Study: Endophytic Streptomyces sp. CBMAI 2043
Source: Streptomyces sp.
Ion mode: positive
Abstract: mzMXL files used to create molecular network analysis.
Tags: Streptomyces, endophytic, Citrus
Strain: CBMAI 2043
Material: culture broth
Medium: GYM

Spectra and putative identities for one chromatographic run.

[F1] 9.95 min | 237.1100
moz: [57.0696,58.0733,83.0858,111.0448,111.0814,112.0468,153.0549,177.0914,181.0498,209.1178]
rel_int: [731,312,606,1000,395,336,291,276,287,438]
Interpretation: The ion is C13H17O4+. (p = 0.98).
Structure candidates for C13H16O4 [M+H]+, most likely first: CC(=O)OC1=C(CC2CCCC2=O)C(=O)CC1 0.04 | Ethyl vanillin isobutyrate, CCOc1cc(C=O)ccc1OC(=O)C(C)C 0.04 | COc1cc2c(cc1OC)C(=O)CC(C)(C)O2 0.04 | other 0.88
Peaks: 209.1178 C12H17O3+ (CO lost) | 181.0498 C9H9O4+ (C4H8 lost) | 177.0914 C11H13O2+ (C2H4O2 lost) | 153.0549 C8H9O3+ (C5H8O lost) | 111.0448 C6H7O2+ | 83.0858 C6H11+ | 57.0696 C4H9+

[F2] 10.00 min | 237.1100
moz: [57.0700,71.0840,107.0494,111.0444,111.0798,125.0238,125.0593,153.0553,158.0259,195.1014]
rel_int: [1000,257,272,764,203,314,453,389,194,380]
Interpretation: The ion is C13H17O4+. (p = 0.99).
Peaks: 195.1014 C11H15O3+ (C2H2O lost) | 153.0553 C8H9O3+ (C5H8O lost) | 125.0593 C7H9O2+ | 125.0238 C6H5O3+ | 111.0798 C7H11O+ | 111.0444 C6H7O2+ | 107.0494 C7H7O+ | 57.0700 C4H9+

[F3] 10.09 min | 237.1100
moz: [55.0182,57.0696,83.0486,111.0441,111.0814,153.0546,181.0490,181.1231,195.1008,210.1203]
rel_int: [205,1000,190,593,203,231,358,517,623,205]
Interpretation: The ion is C13H17O4+. (p = 0.98).
Structure candidates for C13H16O4 [M+H]+, most likely first: COc1cc2c(cc1OC)C(=O)CC(C)(C)O2 0.10 | other 0.90
Peaks: 195.1008 C11H15O3+ (C2H2O lost) | 181.1231 C11H17O2+ (C2O2 lost) | 181.0490 C9H9O4+ (C4H8 lost) | 153.0546 C8H9O3+ (C5H8O lost) | 111.0441 C6H7O2+ | 83.0486 C5H7O+ | 57.0696 C4H9+ | 55.0182 C3H3O+

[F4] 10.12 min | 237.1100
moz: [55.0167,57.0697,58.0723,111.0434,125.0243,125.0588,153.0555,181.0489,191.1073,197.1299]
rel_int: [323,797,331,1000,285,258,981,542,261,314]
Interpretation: The ion is C13H17O4+. (p = 0.96).
Peaks: 191.1073 C12H15O2+ (CH2O2 lost) | 181.0489 C9H9O4+ (C4H8 lost) | 153.0555 C8H9O3+ (C5H8O lost) | 125.0588 C7H9O2+ | 111.0434 C6H7O2+ | 57.0697 C4H9+

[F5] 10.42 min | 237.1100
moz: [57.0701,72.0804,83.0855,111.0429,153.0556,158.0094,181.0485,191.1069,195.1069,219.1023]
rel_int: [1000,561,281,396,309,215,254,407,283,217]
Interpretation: The ion is C13H17O4+. (p = 0.99).
Structure candidates for C13H16O4 [M+H]+, most likely first: COc1cc2c(cc1OC)C(=O)CC(C)(C)O2 0.13 | other 0.87
Peaks: 219.1023 C13H15O3+ (H2O lost) | 191.1069 C12H15O2+ (CH2O2 lost) | 181.0485 C9H9O4+ (C4H8 lost) | 83.0855 C6H11+ | 57.0701 C4H9+

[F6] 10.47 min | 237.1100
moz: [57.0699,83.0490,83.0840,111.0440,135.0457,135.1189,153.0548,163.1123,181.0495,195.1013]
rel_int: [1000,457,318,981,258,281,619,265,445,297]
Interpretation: The ion is C13H17O4+. (p = 0.98).
Structure candidates for C13H16O4 [M+H]+, most likely first: COc1cc2c(cc1OC)C(=O)CC(C)(C)O2 0.13 | 1-(5-acetyl-2,4-dihydroxyphenyl)-3-methylbutan-1-one, CC(=O)c1cc(C(=O)CC(C)C)c(O)cc1O 0.05 | other 0.82
Peaks: 195.1013 C11H15O3+ (C2H2O lost) | 181.0495 C9H9O4+ (C4H8 lost) | 163.1123 C11H15O+ (C2H2O3 lost) | 153.0548 C8H9O3+ (C5H8O lost) | 111.0440 C6H7O2+ | 83.0490 C5H7O+ | 57.0699 C4H9+

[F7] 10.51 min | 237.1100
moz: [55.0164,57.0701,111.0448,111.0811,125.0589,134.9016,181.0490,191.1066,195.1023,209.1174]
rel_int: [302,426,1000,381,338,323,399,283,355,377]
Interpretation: The ion is C13H17O4+. (p = 0.99).
Structure candidates for C13H16O4 [M+H]+, most likely first: Ethyl vanillin isobutyrate, CCOc1cc(C=O)ccc1OC(=O)C(C)C 0.10 | COc1cc2c(cc1OC)C(=O)CC(C)(C)O2 0.09 | Xyloketal H, CC1COC2(C)Oc3cc(O)cc(O)c3CC12 0.06 | other 0.75
Peaks: 209.1174 C12H17O3+ (CO lost) | 195.1023 C11H15O3+ (C2H2O lost) | 191.1066 C12H15O2+ (CH2O2 lost) | 181.0490 C9H9O4+ (C4H8 lost) | 125.0589 C7H9O2+ | 111.0811 C7H11O+ | 111.0448 C6H7O2+ | 57.0701 C4H9+

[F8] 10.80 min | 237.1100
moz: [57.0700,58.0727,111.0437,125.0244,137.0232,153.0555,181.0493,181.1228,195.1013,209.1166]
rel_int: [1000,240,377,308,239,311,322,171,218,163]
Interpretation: The ion is C13H17O4+. (p = 0.98).
Peaks: 209.1166 C12H17O3+ (CO lost) | 195.1013 C11H15O3+ (C2H2O lost) | 181.1228 C11H17O2+ (C2O2 lost) | 181.0493 C9H9O4+ (C4H8 lost) | 153.0555 C8H9O3+ (C5H8O lost) | 137.0232 C7H5O3+ | 111.0437 C6H7O2+ | 57.0700 C4H9+

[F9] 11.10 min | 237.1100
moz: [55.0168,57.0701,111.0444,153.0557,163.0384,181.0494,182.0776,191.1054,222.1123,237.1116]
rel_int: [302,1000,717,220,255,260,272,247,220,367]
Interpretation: The ion is C13H17O4+. (p = 0.98).
Peaks: 237.1116 precursor | 181.0494 C9H9O4+ (C4H8 lost) | 163.0384 C9H7O3+ (C4H10O lost) | 111.0444 C6H7O2+ | 57.0701 C4H9+

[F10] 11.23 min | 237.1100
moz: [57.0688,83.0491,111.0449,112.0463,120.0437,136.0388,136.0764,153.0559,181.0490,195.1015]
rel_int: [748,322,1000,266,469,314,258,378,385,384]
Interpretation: The ion is C13H17O4+. (p = 0.92).
Structure candidates for C13H16O4 [M+H]+, most likely first: COc1cc2c(cc1OC)C(=O)CC(C)(C)O2 0.19 | other 0.81
Peaks: 195.1015 C11H15O3+ (C2H2O lost) | 181.0490 C9H9O4+ (C4H8 lost) | 111.0449 C6H7O2+ | 83.0491 C5H7O+ | 57.0688 C4H9+

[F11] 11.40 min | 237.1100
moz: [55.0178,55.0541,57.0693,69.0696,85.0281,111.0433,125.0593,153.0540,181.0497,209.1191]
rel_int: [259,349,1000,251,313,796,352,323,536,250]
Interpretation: The ion is C13H17O4+. (p = 0.99).
Peaks: 181.0497 C9H9O4+ (C4H8 lost) | 153.0540 C8H9O3+ (C5H8O lost) | 125.0593 C7H9O2+ | 111.0433 C6H7O2+ | 85.0281 C4H5O2+ | 69.0696 C5H9+ | 57.0693 C4H9+ | 55.0541 C4H7+ | 55.0178 C3H3O+

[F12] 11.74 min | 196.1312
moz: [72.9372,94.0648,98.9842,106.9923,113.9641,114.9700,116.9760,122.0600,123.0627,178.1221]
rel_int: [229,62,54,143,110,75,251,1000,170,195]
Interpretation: The ion is C11H18NO2+. (p = 1.00).
Peaks: 178.1221 C11H16NO+ (H2O lost) | 122.0600 C7H8NO+ (C4H10O lost) | 94.0648 C6H8N+

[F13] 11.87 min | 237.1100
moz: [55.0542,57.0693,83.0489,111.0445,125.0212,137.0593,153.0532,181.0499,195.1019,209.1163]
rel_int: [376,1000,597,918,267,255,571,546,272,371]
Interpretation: The ion is C13H17O4+. (p = 0.98).
Structure candidates for C13H16O4 [M+H]+, most likely first: COc1cc2c(cc1OC)C(=O)CC(C)(C)O2 0.38 | 2-ethyl-5,7-dimethoxy-2,3-dihydrochromen-4-one, CCC1CC(=O)c2c(OC)cc(OC)cc2O1 0.05 | other 0.57
Peaks: 209.1163 C12H17O3+ (CO lost) | 195.1019 C11H15O3+ (C2H2O lost) | 181.0499 C9H9O4+ (C4H8 lost) | 137.0593 C8H9O2+ | 111.0445 C6H7O2+ | 83.0489 C5H7O+ | 57.0693 C4H9+ | 55.0542 C4H7+

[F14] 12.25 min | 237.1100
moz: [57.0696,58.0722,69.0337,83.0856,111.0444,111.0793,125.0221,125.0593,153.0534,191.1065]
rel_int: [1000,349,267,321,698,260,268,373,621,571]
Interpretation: The ion is C13H17O4+. (p = 0.99).
Peaks: 191.1065 C12H15O2+ (CH2O2 lost) | 125.0593 C7H9O2+ | 111.0444 C6H7O2+ | 83.0856 C6H11+ | 69.0337 C4H5O+ | 57.0696 C4H9+

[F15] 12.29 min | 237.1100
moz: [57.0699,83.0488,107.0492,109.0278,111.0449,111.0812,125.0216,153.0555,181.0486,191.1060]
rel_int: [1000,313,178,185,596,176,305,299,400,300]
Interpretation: The ion is C13H17O4+. (p = 0.98).
Structure candidates for C13H16O4 [M+H]+, most likely first: COc1cc2c(cc1OC)C(=O)CC(C)(C)O2 0.11 | CC(=O)c1cc(O)c(O)c(C(=O)CC(C)C)c1 (in silico) 0.03 | 6-tert-butyl-2,3-dihydro-1,4-benzodioxine-2-carboxylic acid, CC(C)(C)c1ccc2c(c1)OCC(C(=O)O)O2 0.03 | other 0.83
Peaks: 191.1060 C12H15O2+ (CH2O2 lost) | 181.0486 C9H9O4+ (C4H8 lost) | 153.0555 C8H9O3+ (C5H8O lost) | 111.0812 C7H11O+ | 111.0449 C6H7O2+ | 109.0278 C6H5O2+ | 107.0492 C7H7O+ | 83.0488 C5H7O+ | 57.0699 C4H9+

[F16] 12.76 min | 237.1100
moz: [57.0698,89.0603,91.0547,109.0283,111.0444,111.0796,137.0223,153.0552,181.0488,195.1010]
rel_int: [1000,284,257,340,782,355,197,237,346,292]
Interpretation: Ion C13H17O4+, likely [M+H]+ of C13H16O4; structure open. (p = 0.92).
Peaks: 195.1010 C11H15O3+ (C2H2O lost) | 181.0488 C9H9O4+ (C4H8 lost) | 153.0552 C8H9O3+ (C5H8O lost) | 137.0223 C7H5O3+ | 111.0796 C7H11O+ | 111.0444 C6H7O2+ | 109.0283 C6H5O2+ | 91.0547 C7H7+ | 89.0603 C4H9O2+ | 57.0698 C4H9+

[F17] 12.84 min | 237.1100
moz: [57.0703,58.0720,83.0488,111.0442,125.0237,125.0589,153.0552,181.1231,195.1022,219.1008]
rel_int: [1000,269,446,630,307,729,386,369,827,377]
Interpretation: The ion is C13H17O4+. (p = 0.98).
Structure candidates for C13H16O4 [M+H]+, most likely first: COc1cc2c(cc1OC)C(=O)CC(C)(C)O2 0.26 | CC(=O)c1cc(O)c(O)c(C(=O)CC(C)C)c1 (in silico) 0.03 | other 0.71
Peaks: 219.1008 C13H15O3+ (H2O lost) | 195.1022 C11H15O3+ (C2H2O lost) | 181.1231 C11H17O2+ (C2O2 lost) | 153.0552 C8H9O3+ (C5H8O lost) | 125.0589 C7H9O2+ | 125.0237 C6H5O3+ | 111.0442 C6H7O2+ | 83.0488 C5H7O+ | 57.0703 C4H9+

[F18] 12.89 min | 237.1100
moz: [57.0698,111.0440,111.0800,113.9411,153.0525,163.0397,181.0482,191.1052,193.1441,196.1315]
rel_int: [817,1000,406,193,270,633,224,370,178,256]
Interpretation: The ion is C13H17O4+. (p = 0.98).
Peaks: 163.0397 C9H7O3+ (C4H10O lost) | 111.0800 C7H11O+ | 111.0440 C6H7O2+ | 57.0698 C4H9+

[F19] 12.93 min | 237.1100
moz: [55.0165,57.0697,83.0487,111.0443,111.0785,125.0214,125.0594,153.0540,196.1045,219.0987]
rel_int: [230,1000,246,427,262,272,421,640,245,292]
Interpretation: The ion is C13H17O4+. (p = 0.98).
Structure candidates for C13H16O4 [M+H]+, most likely first: COc1cc2c(cc1OC)C(=O)CC(C)(C)O2 0.10 | (4-formyl-2-methoxyphenyl) pentanoate, CCCCC(=O)Oc1ccc(C=O)cc1OC 0.05 | other 0.85
Peaks: 153.0540 C8H9O3+ (C5H8O lost) | 125.0594 C7H9O2+ | 111.0443 C6H7O2+ | 83.0487 C5H7O+ | 57.0697 C4H9+

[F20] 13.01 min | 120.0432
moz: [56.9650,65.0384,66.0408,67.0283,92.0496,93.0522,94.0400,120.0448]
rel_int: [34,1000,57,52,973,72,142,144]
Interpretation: The ion is C7H6NO+. (p = 1.00).
Peaks: 120.0448 precursor | 92.0496 C6H6N+ (CO lost) | 65.0384 C5H5+ (C2HNO lost)

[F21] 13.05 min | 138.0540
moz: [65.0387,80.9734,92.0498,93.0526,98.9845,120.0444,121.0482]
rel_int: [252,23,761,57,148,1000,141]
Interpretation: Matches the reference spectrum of 2-Aminobenzoic acid. Formula C7H7NO2, ion [M+H]+, structure Nc1ccccc1C(=O)O. Belongs to Benzenoids > Benzene and substituted derivatives.
Peaks: 120.0444 C7H6NO+ (H2O lost) | 92.0498 C6H6N+ (CH2O2 lost) | 65.0387 C5H5+ (C2H3NO2 lost)

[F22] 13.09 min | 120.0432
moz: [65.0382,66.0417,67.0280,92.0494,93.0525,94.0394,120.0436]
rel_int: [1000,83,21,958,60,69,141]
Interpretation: The ion is C7H6NO+. (p = 1.00).
Peaks: 120.0436 precursor | 92.0494 C6H6N+ (CO lost) | 65.0382 C5H5+ (C2HNO lost)

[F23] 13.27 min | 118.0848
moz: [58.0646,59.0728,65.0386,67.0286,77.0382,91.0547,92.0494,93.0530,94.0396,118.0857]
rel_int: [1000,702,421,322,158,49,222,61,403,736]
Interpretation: The ion is C5H12NO2+. Class: Carboxylic acids and derivatives. (p = 0.96).
Peaks: 118.0857 precursor | 65.0386 C5H5+ (2 H2O + NH3 lost) | 58.0646 C3H8N+ (C2H4O2 lost)

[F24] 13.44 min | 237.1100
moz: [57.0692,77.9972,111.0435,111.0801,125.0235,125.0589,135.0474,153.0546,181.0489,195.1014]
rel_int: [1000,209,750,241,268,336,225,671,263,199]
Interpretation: The ion is C13H17O4+. (p = 0.99).
Peaks: 195.1014 C11H15O3+ (C2H2O lost) | 181.0489 C9H9O4+ (C4H8 lost) | 153.0546 C8H9O3+ (C5H8O lost) | 125.0589 C7H9O2+ | 125.0235 C6H5O3+ | 111.0801 C7H11O+ | 111.0435 C6H7O2+ | 57.0692 C4H9+

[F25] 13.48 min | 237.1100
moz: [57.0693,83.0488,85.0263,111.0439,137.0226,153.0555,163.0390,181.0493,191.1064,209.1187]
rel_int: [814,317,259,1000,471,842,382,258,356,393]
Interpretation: The ion is C13H17O4+. (p = 0.97).
Peaks: 191.1064 C12H15O2+ (CH2O2 lost) | 181.0493 C9H9O4+ (C4H8 lost) | 163.0390 C9H7O3+ (C4H10O lost) | 153.0555 C8H9O3+ (C5H8O lost) | 137.0226 C7H5O3+ | 111.0439 C6H7O2+ | 83.0488 C5H7O+ | 57.0693 C4H9+

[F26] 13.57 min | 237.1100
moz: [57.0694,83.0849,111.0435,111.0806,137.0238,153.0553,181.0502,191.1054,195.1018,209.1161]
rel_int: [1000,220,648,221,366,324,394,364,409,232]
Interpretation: The ion is C13H17O4+. (p = 0.97).
Structure candidates for C13H16O4 [M+H]+, most likely first: COc1cc2c(cc1OC)C(=O)CC(C)(C)O2 0.14 | other 0.86
Peaks: 209.1161 C12H17O3+ (CO lost) | 195.1018 C11H15O3+ (C2H2O lost) | 181.0502 C9H9O4+ (C4H8 lost) | 153.0553 C8H9O3+ (C5H8O lost) | 137.0238 C7H5O3+ | 111.0806 C7H11O+ | 111.0435 C6H7O2+ | 83.0849 C6H11+ | 57.0694 C4H9+

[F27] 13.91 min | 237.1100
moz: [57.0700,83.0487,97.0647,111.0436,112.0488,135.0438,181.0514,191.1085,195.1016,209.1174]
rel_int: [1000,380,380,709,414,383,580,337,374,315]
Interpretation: The ion is C13H17O4+. (p = 0.99).
Structure candidates for C13H16O4 [M+H]+, most likely first: COc1cc2c(cc1OC)C(=O)CC(C)(C)O2 0.14 | other 0.86
Peaks: 209.1174 C12H17O3+ (CO lost) | 195.1016 C11H15O3+ (C2H2O lost) | 135.0438 C8H7O2+ | 111.0436 C6H7O2+ | 97.0647 C6H9O+ | 83.0487 C5H7O+ | 57.0700 C4H9+

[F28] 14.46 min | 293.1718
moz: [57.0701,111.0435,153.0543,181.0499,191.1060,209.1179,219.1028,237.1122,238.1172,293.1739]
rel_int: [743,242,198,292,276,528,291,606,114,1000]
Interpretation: Best formula C17H24O4 as [M+H]+; not identified further.
Peaks: 293.1739 precursor | 237.1122 C13H17O4+ (C4H8 lost) | 209.1179 C12H17O3+ (C5H8O lost) | 191.1060 C12H15O2+ | 181.0499 C9H9O4+ | 153.0543 C8H9O3+ | 111.0435 C6H7O2+ | 57.0701 C4H9+

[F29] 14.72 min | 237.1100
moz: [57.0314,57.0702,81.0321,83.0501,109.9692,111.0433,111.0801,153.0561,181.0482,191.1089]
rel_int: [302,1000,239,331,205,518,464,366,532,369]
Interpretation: The ion is C13H17O4+. (p = 0.98).
Structure candidates for C13H16O4 [M+H]+, most likely first: COc1cc2c(cc1OC)C(=O)CC(C)(C)O2 0.12 | 6-tert-butyl-2,3-dihydro-1,4-benzodioxine-2-carboxylic acid, CC(C)(C)c1ccc2c(c1)OCC(C(=O)O)O2 0.03 | other 0.85
Peaks: 111.0801 C7H11O+ | 111.0433 C6H7O2+ | 57.0702 C4H9+

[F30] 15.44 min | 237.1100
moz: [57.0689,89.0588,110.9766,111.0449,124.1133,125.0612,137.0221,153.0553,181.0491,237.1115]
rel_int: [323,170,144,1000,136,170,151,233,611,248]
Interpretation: The ion is C13H17O4+. (p = 0.93).
Structure candidates for C13H16O4 [M+H]+, most likely first: Ethyl vanillin isobutyrate, CCOc1cc(C=O)ccc1OC(=O)C(C)C 0.24 | COc1cc2c(cc1OC)C(=O)CC(C)(C)O2 0.08 | CC(=O)c1c(O)cc(O)c(CC=C(C)C)c1O 0.05 | other 0.63
Peaks: 237.1115 precursor | 181.0491 C9H9O4+ (C4H8 lost) | 153.0553 C8H9O3+ (C5H8O lost) | 111.0449 C6H7O2+ | 89.0588 C4H9O2+ | 57.0689 C4H9+
